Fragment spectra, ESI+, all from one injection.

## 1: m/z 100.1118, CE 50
40.0127 / 11, 55.0542 / 22 C4H7+ (C2H7N lost), 83.0853 / 17 C6H11+ (NH3 lost), 100.1120 / 100 precursor
Interpretation: The ion is C6H14N+. (p = 1.00). Observed at 1076 s.

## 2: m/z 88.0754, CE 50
43.0178 / 23 C2H3O+ (C2H7N lost), 50.0537 / 14, 70.0650 / 61 C4H8N+ (H2O lost), 85.0513 / 10, 88.0756 / 100 precursor
Interpretation: The ion is C4H10NO+. (p = 0.96). Observed at 1076 s.
Candidates for C4H9NO [M+H]+, with the chance of each: 0.05 3-aminobut-3-en-2-ol, C=C(N)C(C)O; 0.04 2-(1-Aziridinyl)ethanol, OCCN1CC1; 0.03 (1-methylaziridin-2-yl)methanol, CN1CC1CO; 0.88 other

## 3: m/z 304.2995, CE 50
58.0651 / 31 C3H8N+, 91.0541 / 100 C7H7+, 134.8472 / 3, 212.2374 / 19 C14H30N+ (C7H8 lost), 265.3080 / 3, 304.3000 / 51 precursor
Interpretation: The ion is C21H38N+. Class: Benzene and substituted derivatives. (p = 1.00). Observed at 1077 s.

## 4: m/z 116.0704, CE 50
70.0652 / 100 C4H8N+ pyrrolinium (proline/pyrrolidine immonium), 72.0808 / 63 C4H10N+ (CO2 lost), 116.0710 / 35 precursor
Interpretation: Best structure, with high confidence: Proline, O=C(O)C1CCCN1 (C5H9NO2, [M+H]+). Class: Carboxylic acids and derivatives. (p = 0.96). Observed at 1075 s.
Candidates for C5H9NO2 [M+H]+, with the chance of each: 0.96 Proline, O=C(O)C1CCCN1; 0.04 other

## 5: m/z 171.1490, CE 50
46.0652 / 74 C2H8N+, 55.0542 / 32 C4H7+, 72.0444 / 100 C3H6NO+ (C6H13N lost), 89.0712 / 66 C3H9N2O+ (C6H10 lost), 171.1488 / 33 precursor
Interpretation: Best structure, with high confidence: 3-Cyclohexyl-1,1-dimethylurea, CN(C)C(=O)NC1CCCCC1 (C9H18N2O, [M+H]+). Class: Organic carbonic acids and derivatives. (p = 0.92). Observed at 1077 s.
Candidates for C9H18N2O [M+H]+, with the chance of each: 0.92 3-Cyclohexyl-1,1-dimethylurea, CN(C)C(=O)NC1CCCCC1; 0.08 other

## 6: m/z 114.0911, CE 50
44.0494 / 100 C2H6N+ (C4H6O lost), 72.0809 / 24 C4H10N+ (C2H2O lost), 114.0916 / 37 precursor
Interpretation: The ion is C6H12NO+. (p = 0.96). Observed at 1076 s.

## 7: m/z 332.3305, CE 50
58.0651 / 40 C3H8N+, 82.8694 / 2, 91.0541 / 100 C7H7+, 240.2687 / 28 C16H34N+ (C7H8 lost), 332.3311 / 100 precursor
Interpretation: The ion is C23H42N+. Class: Benzene and substituted derivatives. (p = 1.00). Observed at 1076 s.

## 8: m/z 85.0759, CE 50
42.0339 / 26 C2H4N+ (C2H5N lost), 44.0494 / 100 C2H6N+ (C2H3N lost), 60.8976 / 12, 76.0168 / 14, 85.0758 / 36 precursor
Interpretation: The ion is C4H9N2+. (p = 0.94). Observed at 1075 s.

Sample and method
MS platform: Thermo Orbitrap Exploris 240
This injection: run type: blank
Data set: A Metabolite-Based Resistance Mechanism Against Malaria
